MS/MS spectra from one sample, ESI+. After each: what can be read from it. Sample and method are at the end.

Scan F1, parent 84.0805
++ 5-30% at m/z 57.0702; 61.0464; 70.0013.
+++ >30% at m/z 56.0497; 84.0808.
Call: Likely formula C5H9N ([M+H]+, ion C5H10N+). Estimated probability 0.96. Retention 0.0 min.
Possible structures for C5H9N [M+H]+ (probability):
0.37 Pentanenitrile, CCCCC#N
0.07 2-Methylbutyronitrile, CCC(C)C#N
0.06 2-ethyl-3-methyl-2H-azirine, CCC1N=C1C
0.50 other
Assigned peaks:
84.0808 precursor
57.0702 C4H9+ (HCN lost)
56.0497 C3H6N+ (C2H4 lost)

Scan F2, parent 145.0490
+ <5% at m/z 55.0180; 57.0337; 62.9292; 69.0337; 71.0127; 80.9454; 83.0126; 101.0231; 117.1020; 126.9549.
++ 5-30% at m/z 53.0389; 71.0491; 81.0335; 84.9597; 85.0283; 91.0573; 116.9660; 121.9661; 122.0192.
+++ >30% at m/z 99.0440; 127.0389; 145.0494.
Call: The ion is C6H9O4+. Possibly formed in the source. Estimated probability 1.00. Retention 0.0 min.
Assigned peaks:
145.0494 precursor
127.0389 C6H7O3+ (H2O lost)
99.0440 C5H7O2+ (CH2O2 lost)
85.0283 C4H5O2+ (C2H4O2 lost)
81.0335 C5H5O+ (CH2O2 + H2O lost)
71.0491 C4H7O+ (C2H2O3 lost)
53.0389 C4H5+ (C2H4O4 lost)

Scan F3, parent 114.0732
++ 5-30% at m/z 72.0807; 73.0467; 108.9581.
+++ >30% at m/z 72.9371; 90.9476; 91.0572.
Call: Unassigned. Retention 0.1 min.

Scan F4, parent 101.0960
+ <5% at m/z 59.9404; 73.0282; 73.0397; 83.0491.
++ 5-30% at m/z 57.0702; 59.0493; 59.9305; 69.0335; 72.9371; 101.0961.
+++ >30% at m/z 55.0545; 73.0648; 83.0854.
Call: Likely formula C6H12O ([M+H]+, ion C6H13O+). Estimated probability 0.79. Retention 0.1 min.
Assigned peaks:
101.0961 precursor
83.0854 C6H11+ (H2O lost)
73.0648 C4H9O+ (C2H4 lost)
59.0493 C3H7O+ (C3H6 lost)
57.0702 C4H9+ (C2H4O lost)
55.0545 C4H7+ (C2H6O lost)

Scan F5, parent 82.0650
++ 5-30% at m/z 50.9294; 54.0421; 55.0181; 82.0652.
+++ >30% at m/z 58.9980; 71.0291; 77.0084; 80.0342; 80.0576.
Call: No confident match or formula. Retention 0.1 min.

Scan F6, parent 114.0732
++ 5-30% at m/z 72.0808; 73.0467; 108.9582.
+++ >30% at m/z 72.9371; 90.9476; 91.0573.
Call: No confident match or formula. Retention 0.2 min.

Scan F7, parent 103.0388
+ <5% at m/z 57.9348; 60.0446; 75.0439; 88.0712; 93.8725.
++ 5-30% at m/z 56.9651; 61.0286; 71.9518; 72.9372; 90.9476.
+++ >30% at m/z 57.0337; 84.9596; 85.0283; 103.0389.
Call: Likely formula C4H6O3 ([M+H]+, ion C4H7O3+). Estimated probability 0.99. Retention 0.2 min.
Possible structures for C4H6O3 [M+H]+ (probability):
0.07 Acetoacetic acid, CC(=O)CC(=O)O
0.06 O=C1CC(O)CO1
0.05 3,4-dihydroxybut-3-en-2-one, CC(=O)C(O)=CO
0.82 other
Assigned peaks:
103.0389 precursor
85.0283 C4H5O2+ (H2O lost)
61.0286 C2H5O2+ (C2H2O lost)
57.0337 C3H5O+ (CH2O2 lost)

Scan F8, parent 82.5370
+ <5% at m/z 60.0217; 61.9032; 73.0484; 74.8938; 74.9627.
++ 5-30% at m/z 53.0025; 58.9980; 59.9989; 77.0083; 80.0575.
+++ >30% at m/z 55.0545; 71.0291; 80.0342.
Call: No annotation. Retention 0.2 min.

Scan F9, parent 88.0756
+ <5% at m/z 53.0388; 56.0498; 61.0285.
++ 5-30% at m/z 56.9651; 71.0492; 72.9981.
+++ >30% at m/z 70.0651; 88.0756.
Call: The ion is C4H10NO+. Possibly formed in the source. Estimated probability 1.00. Retention 0.2 min.
Assigned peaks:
88.0756 precursor
71.0492 C4H7O+ (NH3 lost)
70.0651 C4H8N+ (H2O lost)
56.0498 C3H6N+ (CH4O lost)
53.0388 C4H5+ (H2O + NH3 lost)

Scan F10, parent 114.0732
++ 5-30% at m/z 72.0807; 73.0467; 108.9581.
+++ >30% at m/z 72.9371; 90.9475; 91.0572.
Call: Not annotated. Retention 0.3 min.

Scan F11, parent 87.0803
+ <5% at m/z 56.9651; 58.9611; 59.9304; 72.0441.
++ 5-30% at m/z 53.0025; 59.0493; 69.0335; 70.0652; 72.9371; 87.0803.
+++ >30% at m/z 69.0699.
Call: Likely formula C5H10O ([M+H]+, ion C5H11O+). Estimated probability 0.99. Retention 0.3 min.
Possible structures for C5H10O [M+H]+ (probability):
0.19 Cyclopentanol, OC1CCCC1
0.05 2-methyl-3-buten-2-ol, C=CC(C)(C)O
0.76 other
Assigned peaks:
87.0803 precursor
69.0699 C5H9+ (H2O lost)
59.0493 C3H7O+ (C2H4 lost)

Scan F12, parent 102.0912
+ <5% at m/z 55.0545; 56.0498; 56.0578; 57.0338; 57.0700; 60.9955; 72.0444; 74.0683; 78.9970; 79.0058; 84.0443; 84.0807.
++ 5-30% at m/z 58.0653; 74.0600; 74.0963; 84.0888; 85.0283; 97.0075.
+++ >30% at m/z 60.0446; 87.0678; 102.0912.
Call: The ion is C5H12NO+. Estimated probability 1.00. Retention 0.4 min.
Assigned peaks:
102.0912 precursor
84.0807 C5H10N+ (H2O lost)
74.0963 C4H12N+ (CO lost)
74.0600 C3H8NO+ (C2H4 lost)
72.0444 C3H6NO+ (C2H6 lost)
60.0446 C2H6NO+ (C3H6 lost)
58.0653 C3H8N+ (C2H4O lost)
57.0700 C4H9+ (CH3NO lost)
56.0498 C3H6N+ (C2H6O lost)
55.0545 C4H7+ (CH5NO lost)

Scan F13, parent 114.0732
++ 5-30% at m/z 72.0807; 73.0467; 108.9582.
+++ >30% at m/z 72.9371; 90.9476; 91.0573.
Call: Unassigned. Retention 0.4 min.

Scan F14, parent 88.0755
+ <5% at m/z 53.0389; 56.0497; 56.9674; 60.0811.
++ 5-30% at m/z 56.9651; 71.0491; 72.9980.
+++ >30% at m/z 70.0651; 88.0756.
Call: The ion is C4H10NO+. Possibly formed in the source. Estimated probability 1.00. Retention 0.6 min.
Assigned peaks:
88.0756 precursor
71.0491 C4H7O+ (NH3 lost)
70.0651 C4H8N+ (H2O lost)
56.0497 C3H6N+ (CH4O lost)
53.0389 C4H5+ (H2O + NH3 lost)

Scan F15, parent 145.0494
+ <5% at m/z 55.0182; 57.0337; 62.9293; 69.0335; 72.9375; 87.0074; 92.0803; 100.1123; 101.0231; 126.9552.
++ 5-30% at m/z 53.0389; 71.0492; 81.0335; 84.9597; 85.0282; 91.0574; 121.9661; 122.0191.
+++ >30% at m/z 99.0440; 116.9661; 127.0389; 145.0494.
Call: The ion is C6H9O4+. Estimated probability 1.00. Retention 0.6 min.
Assigned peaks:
145.0494 precursor
127.0389 C6H7O3+ (H2O lost)
99.0440 C5H7O2+ (CH2O2 lost)
85.0282 C4H5O2+ (C2H4O2 lost)
81.0335 C5H5O+ (CH2O2 + H2O lost)
71.0492 C4H7O+ (C2H2O3 lost)
57.0337 C3H5O+ (C3H4O3 lost)
53.0389 C4H5+ (C2H4O4 lost)

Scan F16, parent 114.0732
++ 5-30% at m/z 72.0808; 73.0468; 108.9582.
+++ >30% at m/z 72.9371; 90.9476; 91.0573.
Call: No annotation. Retention 0.7 min.

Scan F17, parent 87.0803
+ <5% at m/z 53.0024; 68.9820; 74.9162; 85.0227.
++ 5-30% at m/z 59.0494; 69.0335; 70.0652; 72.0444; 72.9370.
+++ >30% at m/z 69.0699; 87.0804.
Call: Likely formula C5H10O ([M+H]+, ion C5H11O+). Estimated probability 0.99. Retention 0.7 min.
Possible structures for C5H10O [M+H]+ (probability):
0.19 Cyclopentanol, OC1CCCC1
0.05 2-methyl-3-buten-2-ol, C=CC(C)(C)O
0.76 other
Assigned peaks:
87.0804 precursor
69.0699 C5H9+ (H2O lost)
59.0494 C3H7O+ (C2H4 lost)

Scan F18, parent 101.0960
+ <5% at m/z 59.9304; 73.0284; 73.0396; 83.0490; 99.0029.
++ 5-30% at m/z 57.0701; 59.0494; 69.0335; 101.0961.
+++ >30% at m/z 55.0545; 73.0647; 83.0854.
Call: Likely formula C6H12O ([M+H]+, ion C6H13O+). Estimated probability 0.79. Retention 0.8 min.
Assigned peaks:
101.0961 precursor
83.0854 C6H11+ (H2O lost)
73.0647 C4H9O+ (C2H4 lost)
59.0494 C3H7O+ (C3H6 lost)
57.0701 C4H9+ (C2H4O lost)
55.0545 C4H7+ (C2H6O lost)

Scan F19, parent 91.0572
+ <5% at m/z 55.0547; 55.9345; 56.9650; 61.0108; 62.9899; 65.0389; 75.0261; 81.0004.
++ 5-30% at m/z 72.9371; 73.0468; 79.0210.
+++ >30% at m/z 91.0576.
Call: Unknown. Retention 0.9 min.

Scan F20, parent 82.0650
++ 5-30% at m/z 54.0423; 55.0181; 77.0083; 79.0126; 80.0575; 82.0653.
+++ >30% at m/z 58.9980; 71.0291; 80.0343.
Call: No annotation. Retention 0.9 min.

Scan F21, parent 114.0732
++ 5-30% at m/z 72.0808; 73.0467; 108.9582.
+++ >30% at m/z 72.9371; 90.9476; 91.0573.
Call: Unassigned. Retention 1.0 min.

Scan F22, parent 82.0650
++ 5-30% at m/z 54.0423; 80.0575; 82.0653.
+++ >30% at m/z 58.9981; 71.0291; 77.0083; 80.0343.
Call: Unknown. Retention 1.1 min.

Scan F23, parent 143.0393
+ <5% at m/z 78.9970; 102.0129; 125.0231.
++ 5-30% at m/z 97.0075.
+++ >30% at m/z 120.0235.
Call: No confident match or formula. Retention 1.2 min.

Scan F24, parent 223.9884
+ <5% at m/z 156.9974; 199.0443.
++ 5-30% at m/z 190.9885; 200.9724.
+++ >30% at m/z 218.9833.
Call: Unknown. Retention 1.2 min.

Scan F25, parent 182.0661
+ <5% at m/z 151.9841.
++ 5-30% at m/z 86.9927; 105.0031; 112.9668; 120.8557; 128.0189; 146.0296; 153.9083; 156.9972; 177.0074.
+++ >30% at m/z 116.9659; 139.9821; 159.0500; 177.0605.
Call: Unknown. Retention 1.3 min.

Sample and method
Organism or sample type: Homo sapiens
Preparation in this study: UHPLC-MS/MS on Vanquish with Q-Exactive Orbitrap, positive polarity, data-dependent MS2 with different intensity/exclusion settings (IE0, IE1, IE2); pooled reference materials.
Method: LC-MS/MS positive, data-dependent MS2 setting IE0
Extract: lyophilized
Material: stool
Treatment: omnivore diet
Title: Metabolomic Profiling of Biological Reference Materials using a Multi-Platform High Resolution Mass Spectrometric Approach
Tags: Metabolomics, Biofluid
MassIVE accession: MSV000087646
